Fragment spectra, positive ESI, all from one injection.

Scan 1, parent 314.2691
{297.2425, 36} = C18H33O3+ loss of NH3
{280.2354, 20}
{279.2322, 100} = C18H31O2+ loss of H2O + NH3
{261.2209, 13} = C18H29O+ loss of 2 H2O + NH3
{243.2109, 7} = C18H27+ loss of H9NO3
{233.2264, 15} = C17H29+ loss of CH7NO3
{203.1801, 12} = C15H23+
{155.1067, 8} = C9H15O2+
{151.1486, 10} = C11H19+
{149.1327, 26} = C11H17+
{149.0598, 13}
{139.1121, 14} = C9H15O+
{137.1328, 8} = C10H17+
{137.0964, 27} = C9H13O+
{135.1170, 10} = C10H15+
{123.1171, 19} = C9H15+
{121.1015, 15} = C9H13+
{109.1014, 70} = C8H13+
{97.1013, 9} = C7H13+
{95.0856, 28} = C7H11+
{90.9767, 13}
{90.0914, 12}
{83.0856, 14} = C6H11+
{81.0701, 14} = C6H9+
{72.0811, 8}
{69.0702, 18} = C5H9+
{64.9778, 8}
{57.0704, 8} = C4H9+
Composition C18H36NO3+; not identified further. (p = 1.00). tR 5.4 min.

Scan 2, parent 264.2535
{248.2298, 5}
{247.2270, 20} = C14H31O3+ loss of NH3
{183.1495, 4}
{169.1337, 44}
{128.9537, 2}
{126.0917, 6}
{108.0738, 4}
{107.0704, 100} = C4H11O3+
{99.1169, 3}
{90.0632, 4}
{89.0598, 88}
{85.1013, 32} = C6H13+
{71.0859, 39} = C5H11+
{57.0704, 33} = C4H9+
Likely formula C14H30O3 ([M+NH4]+, ion C14H34NO3+). (p = 0.95). tR 5.4 min.
Candidates for C14H30O3 [M+NH4]+, with the chance of each: 2-(2-decoxyethoxy)ethanol, CCCCCCCCCCOCCOCCO, p=24%; 2-[2-(8-methylnonoxy)ethoxy]ethanol, CC(C)CCCCCCCOCCOCCO, p=8%; 2-[2-(7-methylnonoxy)ethoxy]ethanol, CCC(C)CCCCCCOCCOCCO, p=4%; something else, p=64%

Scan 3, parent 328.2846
{311.2952, 36}
{310.3102, 35}
{293.2835, 27}
{289.2254, 28}
{285.1308, 26}
{264.8730, 20}
{220.9347, 40}
{212.2012, 30} = C13H26NO+
{193.1591, 43}
{149.1331, 23} = C11H17+
{137.1329, 38} = C10H17+
{135.1171, 41} = C10H15+
{123.1171, 49} = C9H15+
{121.1013, 28} = C9H13+
{109.1015, 83} = C8H13+
{99.0805, 100} = C6H11O+
{97.1014, 36} = C7H13+
{95.0856, 97} = C7H11+
{90.9767, 65}
{88.0757, 25}
{83.0856, 29} = C6H11+
{81.0701, 86} = C6H9+
{71.0859, 23} = C5H11+
{71.0494, 43} = C4H7O+
{69.0702, 42} = C5H9+
{67.0546, 27} = C5H7+
{57.0703, 48} = C4H9+
{55.0547, 22} = C4H7+
Composition C19H38NO3+; not identified further. (p = 1.00). tR 5.4 min.

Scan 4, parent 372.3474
{354.3365, 19} = C22H44NO2+ loss of H2O
{336.3260, 18} = C22H42NO+ loss of 2 H2O
{319.2996, 41} = C22H39O+ loss of 2 H2O + NH3
{301.2890, 22} = C22H37+ loss of H9NO3
{283.2632, 51} = C18H35O2+ loss of C4H11NO
{175.1485, 15} = C13H19+
{158.9640, 14}
{149.1329, 16} = C11H17+
{147.1171, 16} = C11H15+
{137.1329, 21} = C10H17+
{135.1172, 24} = C10H15+
{133.1015, 15} = C10H13+
{125.1328, 18} = C9H17+
{123.1171, 37} = C9H15+
{121.1014, 29} = C9H13+
{111.1169, 48} = C8H15+
{109.1014, 71} = C8H13+
{97.1013, 100} = C7H13+
{95.0856, 74} = C7H11+
{90.9767, 89}
{85.1013, 23} = C6H13+
{83.0857, 100} = C6H11+
{81.0701, 65} = C6H9+
{71.0859, 33} = C5H11+
{69.0702, 96} = C5H9+
{67.0546, 25} = C5H7+
{57.0704, 51} = C4H9+
{55.0548, 34} = C4H7+
Likely formula C22H42O3 ([M+NH4]+, ion C22H46NO3+). (p = 0.70). tR 5.5 min.
Candidates for C22H42O3 [M+NH4]+, with the chance of each: 6-heptadecyl-4-hydroxyoxan-2-one, CCCCCCCCCCCCCCCCCC1CC(O)CC(=O)O1, p=10%; something else, p=90%

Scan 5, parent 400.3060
{388.2299, 6}
{341.0932, 5}
{283.2633, 28} = C18H35O2+
{272.1577, 12}
{271.1540, 100} = C14H23O5+
{233.1907, 6}
{209.1175, 11} = C12H17O3+
{199.0735, 7}
{165.0913, 29} = C10H13O2+
{153.1275, 5} = C10H17O+
{147.0806, 8} = C10H11O+
{144.1025, 5}
{135.1171, 8} = C10H15+
{133.0863, 27}
{128.9538, 7}
{123.1171, 8} = C9H15+
{121.0650, 62} = C8H9O+
{111.0442, 6} = C6H7O2+
{97.1012, 6} = C7H13+
{93.0699, 7} = C7H9+
{90.9767, 8}
{90.0362, 5}
{89.0598, 58}
{83.0857, 8} = C6H11+
{81.0701, 8} = C6H9+
{77.0841, 5}
{74.0967, 21}
{57.0704, 37} = C4H9+
Composition C22H42NO5+; not identified further. Class: Benzene and substituted derivatives. (p = 1.00). tR 5.5 min.

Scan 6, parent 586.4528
{415.2529, 11}
{221.1386, 2}
{177.1124, 10} = C8H17O4+
{134.0897, 3}
{133.0862, 61} = C6H13O3+
{131.0707, 2}
{90.0632, 3}
{89.0598, 100} = C4H9O2+
{87.0442, 5} = C4H7O2+
Likely formula C29H60O10 ([M+NH4]+, ion C29H64NO10+). Class: Organooxygen compounds. (p = 0.96). tR 5.6 min.
Candidates for C29H60O10 [M+NH4]+, with the chance of each: CCCCCCCCCCCOCCOCCOCCOCCOCCOCCOCCOCCOCCO, p=17%; CCCCCCCCCC(C)OCCOCCOCCOCCOCCOCCOCCOCCOCCO (in silico), p=5%; something else, p=78%

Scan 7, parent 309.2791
{268.2999, 22}
{163.1483, 8} = C12H19+
{151.1484, 22} = C11H19+
{151.0967, 9}
{149.1326, 19} = C11H17+
{137.1327, 12} = C10H17+
{135.1169, 10} = C10H15+
{123.1170, 27} = C9H15+
{121.1013, 15} = C9H13+
{113.0710, 8}
{111.1170, 10} = C8H15+
{109.1014, 100} = C8H13+
{107.0857, 8} = C8H11+
{97.1013, 28} = C7H13+
{95.0856, 47} = C7H11+
{90.9766, 22}
{89.0597, 15}
{85.1014, 14} = C6H13+
{85.0650, 11} = C5H9O+
{83.0858, 27} = C6H11+
{81.0701, 22} = C6H9+
{73.0399, 10}
{71.0858, 12} = C5H11+
{69.0702, 42} = C5H9+
{67.0546, 19} = C5H7+
{60.0448, 22}
{57.0704, 25} = C4H9+
{55.0548, 16} = C4H7+
Composition C20H37O2+; not identified further. (p = 1.00). tR 5.6 min.

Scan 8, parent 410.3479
{240.1524, 7}
{239.1491, 63} = C10H23O6+
{195.1232, 5} = C8H19O5+
{177.1124, 8}
{151.0968, 6} = C6H15O4+
{134.0895, 4}
{133.0862, 65}
{90.0631, 4}
{89.0598, 100}
{71.0859, 2}
{57.0704, 2}
Likely formula C21H44O6 ([M+NH4]+, ion C21H48NO6+). Class: Organooxygen compounds. (p = 0.99). tR 5.6 min.
Candidates for C21H44O6 [M+NH4]+, with the chance of each: 2-[2-[2-[2-(2-undecoxyethoxy)ethoxy]ethoxy]ethoxy]ethanol, CCCCCCCCCCCOCCOCCOCCOCCOCCO, p=43%; CCCCCCCCCC(C)OCCOCCOCCOCCOCCO, p=19%; CCCCCCCCC(CC)OCCOCCOCCOCCOCCO, p=6%; something else, p=32%

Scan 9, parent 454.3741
{284.1786, 5}
{283.1752, 42} = C12H27O7+
{239.1496, 2}
{195.1236, 3}
{177.1125, 14} = C8H17O4+
{134.0899, 4}
{133.0862, 61} = C6H13O3+
{90.0633, 5}
{89.0598, 100} = C4H9O2+
{57.0705, 2}
Likely formula C23H48O7 ([M+NH4]+, ion C23H52NO7+). (p = 0.97). tR 5.6 min.
Candidates for C23H48O7 [M+NH4]+, with the chance of each: CCCCCCCCCCCOCCOCCOCCOCCOCCOCCO, p=13%; CCCCCCCCCC(C)OCCOCCOCCOCCOCCOCCO (in silico), p=11%; CCCCCCC(CCCC)OCCOCCOCCOCCOCCOCCO, p=3%; CCCCCCCCC(CC)OCCOCCOCCOCCOCCOCCO (in silico), p=3%; something else, p=70%

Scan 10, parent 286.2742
{270.2512, 12}
{269.2476, 56} = C17H33O2+ loss of NH3
{234.2296, 7}
{233.2266, 26} = C17H29+ loss of 2 H2O + NH3
{193.1953, 6} = C14H25+ loss of C3H11NO2
{191.1798, 25} = C14H23+ loss of C3H13NO2
{177.1642, 14}
{163.1482, 26}
{151.1483, 15} = C11H19+
{149.1326, 24} = C11H17+
{137.1328, 42} = C10H17+
{135.1171, 16} = C10H15+
{127.1120, 31} = C8H15O+
{124.1203, 6}
{123.1170, 80} = C9H15+
{121.1014, 17} = C9H13+
{111.1170, 22} = C8H15+
{110.1048, 7}
{109.1014, 100} = C8H13+
{107.0857, 11} = C8H11+
{97.1013, 19} = C7H13+
{95.0856, 32} = C7H11+
{85.0649, 14} = C5H9O+
{83.0857, 29} = C6H11+
{81.0700, 17} = C6H9+
{69.0702, 52} = C5H9+
{57.0704, 5} = C4H9+
{55.0548, 8} = C4H7+
Likely formula C17H32O2 ([M+NH4]+, ion C17H36NO2+). (p = 0.97). tR 5.7 min.

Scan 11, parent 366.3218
{350.2992, 6}
{349.2942, 14}
{349.2750, 5}
{325.2851, 17}
{209.1388, 22} = C9H21O5+
{195.1232, 53} = C8H19O5+
{177.1127, 6}
{151.0966, 46} = C6H15O4+
{141.1644, 4} = C10H21+
{133.0862, 45}
{109.1015, 5} = C8H13+
{107.0707, 9} = C4H11O3+
{99.1171, 7} = C7H15+
{97.1016, 5} = C7H13+
{95.0858, 6} = C7H11+
{91.8918, 4}
{90.9767, 16}
{90.0633, 6}
{89.0598, 100}
{85.1013, 57} = C6H13+
{85.0649, 24} = C5H9O+
{83.0858, 8} = C6H11+
{80.9482, 5}
{74.0968, 4}
{71.0858, 50} = C5H11+
{69.0704, 6} = C5H9+
{59.0497, 9} = C3H7O+
{57.0704, 57} = C4H9+
Likely formula C19H40O5 ([M+NH4]+, ion C19H44NO5+). (p = 0.94). tR 5.7 min.

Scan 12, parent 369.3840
{369.3842, 66} = precursor
{325.3292, 23}
{325.2859, 11}
{324.3263, 100} = C21H42NO+ loss of C2H7N
{285.0104, 7}
{230.0454, 5}
{207.9368, 5}
{174.1167, 5}
{135.1179, 6} = C10H15+
{130.9692, 4}
{123.1170, 9} = C9H15+
{123.0807, 5} = C8H11O+
{121.1014, 6} = C9H13+
{109.1014, 11} = C8H13+
{107.0859, 5} = C8H11+
{96.9219, 7}
{95.0857, 17} = C7H11+
{91.8916, 8}
{90.9766, 22}
{89.0600, 7}
{81.0702, 10} = C6H9+
{79.0037, 4}
{71.0860, 8} = C5H11+
{67.0547, 5} = C5H7+
{57.0704, 11} = C4H9+
{55.0548, 5} = C4H7+
Likely formula C23H48N2O ([M+H]+, ion C23H49N2O+). (p = 0.94). tR 5.7 min.
Candidates for C23H48N2O [M+H]+, with the chance of each: Stearamidopropyl dimethylamine, CCCCCCCCCCCCCCCCCC(=O)NCCCN(C)C, p=46%; N-[3-(dimethylamino)propyl]-16-methylheptadecanamide, CC(C)CCCCCCCCCCCCCCC(=O)NCCCN(C)C, p=28%; something else, p=26%

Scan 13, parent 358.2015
{353.2971, 4}
{341.3612, 5}
{340.3573, 12}
{196.0544, 4}
{163.0754, 100} = C10H11O2+
{149.0234, 35} = C8H5O3+
{123.1170, 6} = C9H15+
{121.1016, 4} = C9H13+
{118.0480, 4}
{109.1014, 14} = C8H13+
{106.0864, 15}
{105.0336, 43} = C7H5O+
{102.0914, 6}
{101.0962, 4} = C6H13O+
{97.1012, 5} = C7H13+
{95.0856, 12} = C7H11+
{91.8932, 4}
{91.8906, 6}
{91.0543, 55} = C7H7+
{90.9766, 8}
{88.0759, 21}
{83.0857, 7} = C6H11+
{81.0700, 13} = C6H9+
{71.0859, 7} = C5H11+
{70.0654, 10}
{69.0702, 10} = C5H9+
{67.0544, 5} = C5H7+
{57.0704, 10} = C4H9+
Composition C21H28NO4+; not identified further. (p = 1.00). tR 5.7 min.

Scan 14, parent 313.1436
{279.2323, 2}
{150.0270, 3}
{149.0236, 46} = C8H5O3+
{95.0856, 2}
{92.0577, 8}
{91.0543, 100} = C7H7+
{90.9768, 3}
{57.0704, 3}
[M+H]+ of C19H20O4: Benzyl butyl phthalate, CCCCOC(=O)c1ccccc1C(=O)OCc1ccccc1, or an isomer much like it. (p = 0.92). tR 5.7 min.
Candidates for C19H20O4 [M+H]+, with the chance of each: Benzyl butyl phthalate, CCCCOC(=O)c1ccccc1C(=O)OCc1ccccc1, p=92%; something else, p=8%

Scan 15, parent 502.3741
{407.3378, 22} = C22H47O6+ loss of C5H5NO
{389.9140, 5}
{375.7359, 6}
{359.2067, 9} = C18H31O7+
{291.2325, 16}
{288.9236, 6}
{247.2058, 9} = C17H27O+
{239.1488, 5} = C10H23O6+
{226.1777, 5}
{220.9354, 5}
{213.2686, 5}
{209.1174, 5} = C12H17O3+
{177.1125, 9}
{165.0911, 25} = C10H13O2+
{133.0864, 51}
{121.0651, 23} = C8H9O+
{105.8827, 5}
{99.8988, 5}
{90.9767, 16}
{89.0598, 100}
{87.0442, 9} = C4H7O2+
{85.1014, 19} = C6H13+
{83.0763, 4}
{72.0839, 4}
{71.0859, 29} = C5H11+
{69.0702, 5} = C5H9+
{57.0704, 16} = C4H9+
{51.9771, 4}
Likely formula C27H48O7 ([M+NH4]+, ion C27H52NO7+). (p = 0.91). tR 5.9 min.
Candidates for C27H48O7 [M+NH4]+, with the chance of each: CCCCCCC(C)(C)c1ccc(OCCOCCOCCOCCOCCOCCO)cc1, p=21%; CCCCCCCCCc1ccc(OCCOCCOCCOCCOCCOCCO)cc1, p=14%; something else, p=65%

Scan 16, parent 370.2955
{335.2950, 6}
{228.1313, 12}
{227.1280, 100} = C12H19O4+
{209.1182, 4}
{166.0947, 5}
{165.0913, 63} = C10H13O2+
{147.0810, 5} = C10H11O+
{139.0757, 7} = C8H11O2+
{134.0896, 2}
{133.0863, 29}
{123.1171, 2}
{122.0684, 7}
{121.0651, 79} = C8H9O+
{109.1013, 6} = C8H13+
{97.1013, 2}
{95.0855, 8} = C7H11+
{95.0494, 3}
{93.0700, 11} = C7H9+
{90.9767, 5}
{89.0598, 46}
{85.1013, 35} = C6H13+
{83.0858, 3}
{81.0701, 7} = C6H9+
{72.0893, 2}
{71.0859, 49} = C5H11+
{69.0703, 2}
{67.0548, 3}
{57.0704, 24} = C4H9+
Likely formula C21H36O4 ([M+NH4]+, ion C21H40NO4+). (p = 0.97). tR 5.9 min.
Candidates for C21H36O4 [M+NH4]+, with the chance of each: CCCCCCC(C)(C)c1ccc(OCCOCCOCCO)cc1, p=30%; something else, p=70%

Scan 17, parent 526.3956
{455.2724, 7}
{443.0664, 6}
{341.1815, 15} = C14H29O9+
{207.1234, 7} = C9H19O5+
{200.0729, 6}
{189.7905, 6}
{177.1124, 7} = C8H17O4+
{153.0364, 7}
{151.9445, 6}
{147.0656, 14} = C6H11O4+
{133.0863, 60} = C6H13O3+
{131.8351, 6}
{131.0706, 20} = C6H11O3+
{119.0624, 6}
{103.0391, 93} = C4H7O3+
{91.8919, 11}
{90.9767, 7}
{89.0598, 100} = C4H9O2+
{87.0443, 28} = C4H7O2+
{85.1015, 12} = C6H13+
{82.9224, 5}
{66.0689, 6}
{60.0422, 5}
{57.0704, 10} = C4H9+
{56.9090, 6}
Likely formula C26H52O9 ([M+NH4]+, ion C26H56NO9+). (p = 0.95). tR 6.0 min.
Candidates for C26H52O9 [M+NH4]+, with the chance of each: CCCCCCCCCCCCOC(=O)COCCOCCOCCOCCOCCOCCO (in silico), p=12%; something else, p=88%

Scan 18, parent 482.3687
{474.9693, 5}
{297.1547, 39} = C12H25O8+
{279.1438, 8}
{278.8945, 6}
{269.1588, 6}
{262.9235, 5}
{251.1491, 7} = C11H23O6+
{226.9514, 7}
{191.0919, 6} = C8H15O5+
{177.1126, 20} = C8H17O4+
{175.0970, 12} = C8H15O4+
{163.0969, 7} = C7H15O4+
{158.9645, 7}
{147.0657, 10} = C6H11O4+
{133.0863, 46} = C6H13O3+
{131.0706, 22} = C6H11O3+
{103.0756, 6} = C5H11O2+
{103.0391, 100} = C4H7O3+
{91.8928, 5}
{90.9767, 25}
{89.0598, 82} = C4H9O2+
{87.0443, 32} = C4H7O2+
{80.9480, 7}
{74.0968, 8}
{71.0858, 10} = C5H11+
{64.9779, 29}
{59.0496, 5} = C3H7O+
{57.0704, 8} = C4H9+
Likely formula C24H48O8 ([M+NH4]+, ion C24H52NO8+). Class: Carboxylic acids and derivatives. (p = 0.96). tR 6.0 min.

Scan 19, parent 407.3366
{363.3102, 2}
{239.1489, 20} = C10H23O6+
{220.9346, 2}
{196.1267, 3}
{195.1232, 77} = C8H19O5+
{177.1125, 9}
{151.0966, 8} = C6H15O4+
{134.0896, 4}
{133.0863, 64}
{107.0704, 4}
{90.9767, 6}
{90.0631, 3}
{89.0598, 100}
{87.0442, 2}
C22H46O6, [M+H]+: Laureth-5 or an isomer (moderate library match). CCCCCCCCCCCCOCCOCCOCCOCCOCCO Chain, branch and double-bond positions are not determined. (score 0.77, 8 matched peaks). tR 6.0 min.

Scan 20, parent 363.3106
{196.1265, 4}
{195.1232, 49} = C8H19O5+
{177.1124, 6}
{158.9641, 3}
{151.0967, 27} = C6H15O4+
{134.0895, 2}
{133.0862, 42}
{107.0704, 7} = C4H11O3+
{90.9767, 8}
{90.0631, 4}
{89.0598, 100}
Likely formula C20H42O5 ([M+H]+, ion C20H43O5+). (p = 0.98). tR 6.0 min.
Candidates for C20H42O5 [M+H]+, with the chance of each: 3,6,9,12-Tetraoxatetracosan-1-ol, CCCCCCCCCCCCOCCOCCOCCOCCO, p=30%; 2-[2-[2-[2-(3-methylundecoxy)ethoxy]ethoxy]ethoxy]ethanol, CCCCCCCCC(C)CCOCCOCCOCCOCCO, p=3%; 2-[2-[2-(2-dodecan-2-yloxyethoxy)ethoxy]ethoxy]ethanol, CCCCCCCCCCC(C)OCCOCCOCCOCCO, p=3%; something else, p=64%

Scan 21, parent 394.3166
{379.3328, 6}
{377.3259, 16}
{214.7518, 7}
{209.1022, 63} = C8H17O6+
{195.1234, 39} = C8H19O5+
{191.0914, 28} = C8H15O5+
{182.9778, 7}
{179.8350, 7}
{175.9660, 7}
{163.0966, 100} = C7H15O4+
{149.0236, 22}
{133.0862, 48} = C6H13O3+
{131.0705, 13} = C6H11O3+
{113.0962, 28} = C7H13O+
{109.1017, 7} = C8H13+
{103.0754, 11} = C5H11O2+
{103.0391, 62} = C4H7O3+
{91.8917, 10}
{90.9766, 6}
{89.0598, 80} = C4H9O2+
{87.0442, 78} = C4H7O2+
{85.1014, 31} = C6H13+
{77.0600, 23} = C3H9O2+
{75.1002, 7}
{74.0968, 24}
{71.0859, 29} = C5H11+
{59.0496, 29} = C3H7O+
{57.0704, 47} = C4H9+
Composition C20H44NO6+; not identified further. (p = 0.98). tR 6.0 min.

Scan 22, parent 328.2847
{293.2475, 21} = C19H33O2+ loss of H2O + NH3
{287.2779, 17}
{286.2746, 32} = C17H36NO2+ loss of C2H2O
{283.2831, 24}
{282.2791, 100} = C18H36NO+ loss of CH2O2
{268.2640, 13} = C17H34NO+ loss of C2H4O2
{266.2563, 11}
{265.2528, 25} = C18H33O+ loss of CH5NO2
{264.8732, 27}
{247.2419, 26} = C18H31+ loss of CH7NO3
{226.8937, 12}
{135.1171, 16} = C10H15+
{123.1171, 16} = C9H15+
{121.1015, 24} = C9H13+
{114.0914, 13} = C6H12NO+
{111.1171, 19} = C8H15+
{109.1014, 29} = C8H13+
{107.0856, 11} = C8H11+
{97.1013, 38} = C7H13+
{95.0856, 35} = C7H11+
{93.0700, 12} = C7H9+
{90.9767, 29}
{83.0857, 46} = C6H11+
{81.0701, 28} = C6H9+
{71.0859, 14} = C5H11+
{69.0702, 25} = C5H9+
{57.0704, 33} = C4H9+
{55.0547, 12} = C4H7+
Composition C19H38NO3+; not identified further. (p = 1.00). tR 6.1 min.

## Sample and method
Instrument: Q Exactive
Run type: blank
Dataset: U19 T1000 Serum Untargeted Metabolomics
Repository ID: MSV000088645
